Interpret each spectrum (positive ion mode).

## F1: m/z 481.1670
strong (>30%): 319.115 [C15H20NaO6+] 481.167 [C21H30NaO11+ (precursor)]
medium (5-30%): 318.107 [C15H19NaO6+•]
weak (<5%): 234.049 259.058 300.096 301.105
Result: C21H30NaO11+; most likely C21H30O11 as [M+Na]+. No structure assigned. Observed at 294 s.

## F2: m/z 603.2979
strong (>30%): 425.250 [C21H38NaO7+] 603.298 [C27H48NaO13+ (precursor)]
medium (5-30%): 279.122 [C15H19O5+] 423.235 [C21H36NaO7+]
weak (<5%): 185.045 203.052 [C6H12NaO6+] 247.096 [C14H15O4+] 284.809 317.082 454.357
Result: C27H48NaO13+; most likely C27H48O13 as [M+Na]+. No structure assigned. Observed at 270 s.
Chance of each structure for C27H48O13 [M+Na]+: C=CC(C)(CCC=C(C)CCC(OC1OC(CO)C(O)C(O)C1O)C(C)(C)O)OC1OC(CO)C(O)C(O)C1O (in silico) 13%; C=CC(C)(CCC=C(C)CCC(O)C(C)(C)OC1OC(CO)C(O)C(O)C1O)OC1OC(CO)C(O)C(O)C1O (in silico) 5%; none of these 82%

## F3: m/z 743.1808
strong (>30%): 163.039 [C9H7O3+] 277.070 [C14H13O6+] 287.054 [C15H11O6+] 295.081 [C14H15O7+]
medium (5-30%): 97.029 [C5H5O2+] 115.039 [C5H7O3+] 217.049 [C12H9O4+]
weak (<5%): 231.064 [C13H11O4+] 241.049 [C14H9O4+] 259.059
Result: Composition C35H35O18+; not identified further. Likely class: Flavonoids. Observed at 280 s.

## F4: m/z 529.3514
strong (>30%): 397.273 [C26H37O3+] 433.309 [C30H41O2+ (loss of C2H8O4)] 451.320 [C30H43O3+ (loss of C2H6O3)]
medium (5-30%): 95.086 [C7H11+] 125.096 [C8H13O+] 255.174 [C18H23O+] 379.262 [C26H35O2+] 415.299 [C30H39O+] 469.331 [C30H45O4+ (loss of C2H4O2)] 511.342 [C32H47O5+ (loss of H2O)]
Result: Composition C32H49O6+; not identified further. Observed at 304 s.

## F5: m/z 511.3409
strong (>30%): 415.299 [C30H39O+ (loss of C2H8O4)] 433.309 [C30H41O2+ (loss of C2H6O3)] 451.320 [C30H43O3+ (loss of C2H4O2)]
medium (5-30%): 95.086 [C7H11+] 109.101 [C8H13+] 125.096 [C8H13O+] 177.127 [C12H17O+] 255.174 [C18H23O+] 379.263 [C26H35O2+] 511.342 [C32H47O5+ (precursor)]
Result: Composition C32H47O5+; not identified further. Observed at 304 s.

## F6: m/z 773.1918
strong (>30%): 177.054 [C10H9O3+] 231.065 [C13H11O4+] 291.086 [C15H15O6+] 303.050 [C15H11O7+] 309.097 [C15H17O7+]
weak (<5%): 167.034 [C8H7O4+] 518.502
Result: C36H37O19+; most likely C36H36O19 as [M+H]+. No structure assigned. Likely class: Flavonoids. Observed at 286 s.
Chance of each structure for C36H36O19 [M+H]+: COc1cc(C=CC(=O)OC2C(OCC3OC(Oc4c(-c5ccc(O)c(O)c5)oc5cc(O)cc(O)c5c4=O)C(O)C(O)C3O)OCC(O)C2O)ccc1O 16%; COc1cc(C=CC(=O)OCC2(O)COC(OC3C(Oc4c(-c5ccc(O)c(O)c5)oc5cc(O)cc(O)c5c4=O)OC(CO)C(O)C3O)C2O)ccc1O (in silico) 4%; none of these 80%

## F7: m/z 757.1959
strong (>30%): 177.054 [C10H9O3+] 231.065 [C13H11O4+] 287.053 291.086 [C15H15O6+] 309.096 [C15H17O7+]
medium (5-30%): 117.107 533.979
Result: C36H37O18+; most likely C36H36O18 as [M+H]+. No structure assigned. Likely class: Flavonoids. Observed at 299 s.

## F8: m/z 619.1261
strong (>30%): 317.084 [C11H18NaO9+] 619.124 [C26H28NaO16+ (precursor)]
medium (5-30%): 295.042 [C11H12NaO8+] 334.399
weak (<5%): 82.947 112.851 127.858 334.364 457.075 [C20H18NaO11+]
Result: Composition C26H28NaO16+; not identified further. Observed at 253 s.
Chance of each structure for C26H28O16 [M+Na]+: O=c1c(O)c(-c2ccc(O)c(O)c2)oc2cc(OC3OC(COC4OCC(O)C(O)C4O)C(O)C(O)C3O)cc(O)c12 10%; Quercetin 3-sambubioside, O=c1c(OC2OC(CO)C(O)C(O)C2OC2OCC(O)C(O)C2O)c(-c2ccc(O)c(O)c2)oc2cc(O)cc(O)c12 6%; O=c1c(OC2C(O)COC(OCC3OC(O)C(O)C(O)C3O)C2O)c(-c2ccc(O)c(O)c2)oc2cc(O)cc(O)c12 5%; Quercetin-3-O-vicianoside, O=c1c(OC2OC(COC3OCC(O)C(O)C3O)C(O)C(O)C2O)c(-c2ccc(O)c(O)c2)oc2cc(O)cc(O)c12 5%; O=c1c(OC2OCC(OC3OC(CO)C(O)C(O)C3O)C(O)C2O)c(-c2ccc(O)c(O)c2)oc2cc(O)cc(O)c12 5%; none of these 69%

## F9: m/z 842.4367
strong (>30%): 85.029 [C4H5O2+] 145.049 [C6H9O4+] 163.060 [C6H11O5+] 285.221 [C20H29O+] 303.231 [C20H31O2+] 321.242 [C20H33O3+]
medium (5-30%): 127.039 [C6H7O3+] 133.101 [C10H13+] 267.210 [C20H27+] 325.112 [C12H21O10+]
Result: C38H68NO19+; most likely C38H64O19 as [M+NH4]+. No structure assigned. Observed at 281 s.

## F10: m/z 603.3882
strong (>30%): 435.324 [C30H43O2+] 453.335 [C30H45O3+] 603.385 [C35H55O8+ (precursor)]
medium (5-30%): 73.029 [C3H5O2+] 95.086 [C7H11+] 253.194 [C19H25+] 271.205 [C19H27O+] 399.292 471.349 [C30H47O4+] 585.380 [C35H53O7+ (loss of H2O)]
Result: Composition C35H55O8+; not identified further. Observed at 284 s.

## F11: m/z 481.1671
strong (>30%): 319.115 [C15H20NaO6+] 481.167 [C21H30NaO11+ (precursor)]
medium (5-30%): 318.107 [C15H19NaO6+•]
weak (<5%): 234.050 259.057 300.098 301.105 318.144
Result: C21H30NaO11+; most likely C21H30O11 as [M+Na]+. No structure assigned. Observed at 295 s.

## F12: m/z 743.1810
strong (>30%): 163.039 [C9H7O3+] 277.070 [C14H13O6+] 287.055 [C15H11O6+] 295.081 [C14H15O7+]
medium (5-30%): 97.029 [C5H5O2+] 217.049 [C12H9O4+] 241.050 [C14H9O4+] 245.839 326.366 344.967
Result: Composition C35H35O18+; not identified further. Likely class: Flavonoids. Observed at 282 s.

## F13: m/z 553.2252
strong (>30%): 347.094 [C12H20NaO10+] 553.225 [C25H38NaO12+ (precursor)]
medium (5-30%): 285.094 [C11H18NaO7+] 345.079 [C12H18NaO10+]
weak (<5%): 65.055 231.135 287.076 386.849 503.145
Result: C25H38NaO12+; most likely C25H38O12 as [M+Na]+. No structure assigned. Observed at 262 s.
Chance of each structure for C25H38O12 [M+Na]+: CC1=CC(=O)CC(C)(C)C1(O)C=CC(C)OC1OC(COC(=O)CC(C)(O)CC(=O)O)C(O)C(O)C1O 12%; none of these 88%

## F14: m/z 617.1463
strong (>30%): 177.054 [C10H9O3+] 279.047 [C11H12NaO7+] 455.094 [C21H20NaO10+]
medium (5-30%): 189.052 [C9H10NaO3+] 199.036 [C10H8NaO3+] 217.047 [C10H10NaO4+] 233.042 [C10H10NaO5+] 261.036 [C11H10NaO6+]
weak (<5%): 365.099 617.144 [C27H30NaO15+ (precursor)]
Result: C27H30NaO15+; most likely C27H30O15 as [M+Na]+. No structure assigned. Observed at 292 s.

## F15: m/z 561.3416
strong (>30%): 187.148 375.268 393.278 [C27H37O2+] 411.289 [C27H39O3+] 429.299 [C27H41O4+] 561.340 [C32H49O8+ (precursor)]
medium (5-30%): 73.029 [C3H5O2+] 209.117 [C12H17O3+] 381.278 [C26H37O2+] 543.333 [C32H47O7+ (loss of H2O)]
Result: C32H49O8+; most likely C32H48O8 as [M+H]+. No structure assigned. Likely class: Steroids and steroid derivatives. Observed at 302 s.

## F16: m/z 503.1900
strong (>30%): 137.060 [C8H9O2+] 175.075 [C11H11O2+] 311.127 [C19H19O4+]
medium (5-30%): 161.059 [C10H9O2+] 187.075 [C12H11O2+] 199.075 [C13H11O2+] 251.106 [C17H15O2+] 279.101 [C18H15O3+] 291.101 [C19H15O3+] 323.127 [C20H19O4+]
Result: Composition C26H31O10+; not identified further. Observed at 263 s.

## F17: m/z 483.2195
strong (>30%): 289.053 [C9H14NaO9+] 483.219 [C22H36NaO10+ (precursor)]
medium (5-30%): 217.158 [C15H21O+] 379.210 [C19H32NaO6+] 439.229 [C21H36NaO8+ (loss of CO2)] 465.302
weak (<5%): 303.155 321.167 [C16H26NaO5+] 334.402 447.287
Result: C22H36NaO10+; most likely C22H36O10 as [M+Na]+. No structure assigned. Observed at 302 s.
Chance of each structure for C22H36O10 [M+Na]+: CC1=C(CCC(C)O)C(C)(C)CC(OC2OC(COC(=O)CC(=O)O)C(O)C(O)C2O)C1 (in silico) 8%; CC(C=CC1C(C)CC(O)CC1(C)C)OC1OC(COC(=O)CC(=O)O)C(O)C(O)C1O (in silico) 5%; none of these 87%

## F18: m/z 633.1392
strong (>30%): 177.054 [C10H9O3+] 295.042 [C11H12NaO8+] 471.087
medium (5-30%): 199.036 [C10H8NaO3+] 205.047 [C9H10NaO4+] 217.047 [C10H10NaO4+] 277.032 [C11H10NaO7+]
weak (<5%): 233.042 249.038 484.690
Result: C27H30NaO16+; most likely C27H30O16 as [M+Na]+. No structure assigned. Observed at 282 s.

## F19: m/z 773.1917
strong (>30%): 177.054 [C10H9O3+] 231.065 [C13H11O4+] 291.086 [C15H15O6+] 303.050 [C15H11O7+] 309.097 [C15H17O7+]
weak (<5%): 97.029 137.060 167.033 291.119 486.036
Result: C36H37O19+; most likely C36H36O19 as [M+H]+. No structure assigned. Likely class: Flavonoids. Observed at 290 s.
Chance of each structure for C36H36O19 [M+H]+: COc1cc(C=CC(=O)OC2C(OCC3OC(Oc4c(-c5ccc(O)c(O)c5)oc5cc(O)cc(O)c5c4=O)C(O)C(O)C3O)OCC(O)C2O)ccc1O 16%; COc1cc(C=CC(=O)OCC2(O)COC(OC3C(Oc4c(-c5ccc(O)c(O)c5)oc5cc(O)cc(O)c5c4=O)OC(CO)C(O)C3O)C2O)ccc1O (in silico) 4%; none of these 80%

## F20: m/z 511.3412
strong (>30%): 177.127 [C12H17O+] 415.299 [C30H39O+ (loss of C2H8O4)] 433.310 [C30H41O2+ (loss of C2H6O3)] 451.320 [C30H43O3+ (loss of C2H4O2)]
medium (5-30%): 95.086 [C7H11+] 109.101 [C8H13+] 125.096 [C8H13O+] 237.163 379.264 [C26H35O2+] 511.344 [C32H47O5+ (precursor)]
Result: Composition C32H47O5+; not identified further. Observed at 297 s.

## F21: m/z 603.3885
strong (>30%): 435.325 [C30H43O2+] 453.336 [C30H45O3+] 585.377 [C35H53O7+ (loss of H2O)] 603.386 [C35H55O8+ (precursor)]
medium (5-30%): 95.086 [C7H11+] 149.096 [C10H13O+] 253.194 [C19H25+] 271.205 [C19H27O+] 417.314 471.348 [C30H47O4+]
Result: Composition C35H55O8+; not identified further. Observed at 288 s.

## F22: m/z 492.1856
strong (>30%): 177.054 [C10H9O3+]
medium (5-30%): 122.060 [C7H8NO+] 137.060 [C8H9O2+] 154.086 [C8H12NO2+] 321.096 [C16H17O7+]
weak (<5%): 195.065 244.096 313.106 339.107 492.182 [C24H30NO10+ (precursor)]
Result: C24H30NO10+; most likely C24H29NO10 as [M+H]+. No structure assigned. Observed at 247 s.

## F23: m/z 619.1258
strong (>30%): 295.042 [C11H12NaO8+] 317.084 [C11H18NaO9+] 457.073 [C20H18NaO11+] 619.125 [C26H28NaO16+ (precursor)]
medium (5-30%): 163.039 [C9H7O3+] 185.021 [C9H6NaO3+]
weak (<5%): 185.041 228.906 454.156 541.079
Result: C26H28NaO16+; most likely C26H28O16 as [M+Na]+. No structure assigned. Observed at 255 s.

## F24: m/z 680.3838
strong (>30%): 285.221 [C20H29O+] 303.231 [C20H31O2+] 321.242 [C20H33O3+]
medium (5-30%): 109.101 [C8H13+] 133.101 [C10H13+] 135.117 [C10H15+] 145.050 [C6H9O4+] 151.112 [C10H15O+] 203.144 [C14H19O+] 267.210 [C20H27+]
Result: C32H58NO14+; most likely C32H54O14 as [M+NH4]+. No structure assigned. Likely class: Prenol lipids. Observed at 294 s.

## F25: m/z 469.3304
strong (>30%): 433.310 [C30H41O2+ (loss of 2 H2O)] 451.320 [C30H43O3+ (loss of H2O)] 469.331 [C30H45O4+ (precursor)]
medium (5-30%): 95.086 [C7H11+] 121.101 123.080 [C8H11O+] 255.174 [C18H23O+] 273.184 [C18H25O2+] 379.261 397.273 [C26H37O3+ (loss of C4H8O)]
Result: Composition C30H45O4+; not identified further. Likely class: Steroids and steroid derivatives. Observed at 305 s.

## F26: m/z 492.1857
strong (>30%): 177.054 [C10H9O3+]
medium (5-30%): 122.060 [C7H8NO+] 137.060 [C8H9O2+] 154.086 [C8H12NO2+] 321.097 [C16H17O7+]
weak (<5%): 70.077 146.985 202.901 315.009 339.109
Result: C24H30NO10+; most likely C24H29NO10 as [M+H]+. No structure assigned. Observed at 248 s.

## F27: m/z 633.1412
strong (>30%): 177.054 [C10H9O3+] 295.042 [C11H12NaO8+] 471.089 [C21H20NaO11+]
medium (5-30%): 199.036 205.047 [C9H10NaO4+] 217.046 218.028 249.039 [C12H9O6+] 277.033 407.473
Result: C27H30NaO16+; most likely C27H30O16 as [M+Na]+. No structure assigned. Observed at 285 s.

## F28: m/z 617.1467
strong (>30%): 177.054 [C10H9O3+] 279.047 [C11H12NaO7+] 455.094 [C21H20NaO10+]
medium (5-30%): 189.052 [C9H10NaO3+] 199.036 [C10H8NaO3+] 217.047 [C10H10NaO4+]
weak (<5%): 233.041 261.036 [C11H10NaO6+] 441.099 617.147 [C27H30NaO15+ (precursor)]
Result: C27H30NaO15+; most likely C27H30O15 as [M+Na]+. No structure assigned. Observed at 290 s.

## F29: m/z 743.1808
strong (>30%): 147.044 [C9H7O2+] 163.038 [C9H7O3+] 201.054 261.076 [C14H13O5+] 277.071 [C14H13O6+] 279.086 [C14H15O6+] 287.056 [C15H11O6+] 303.049 [C15H11O7+]
medium (5-30%): 217.049 [C12H9O4+] 295.080 [C14H15O7+]
Result: C35H35O18+; most likely C35H34O18 as [M+H]+. No structure assigned. Likely class: Flavonoids. Observed at 284 s.

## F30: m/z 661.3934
strong (>30%): 379.263 [C26H35O2+] 397.273 [C26H37O3+] 433.311 [C30H41O2+] 451.320 [C30H43O3+] 469.330 [C30H45O4+] 661.395 [C37H57O10+ (precursor)]
medium (5-30%): 125.096 [C8H13O+] 255.175 [C18H23O+] 415.298 601.373 [C35H53O8+ (loss of C2H4O2)]
Result: Composition C37H57O10+; not identified further. Observed at 297 s.

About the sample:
Sample origin: Actaea racemosa
MS platform: Orbitrap Fusion
Setting: botanical garden, adult live plants
Material: flower
Dataset: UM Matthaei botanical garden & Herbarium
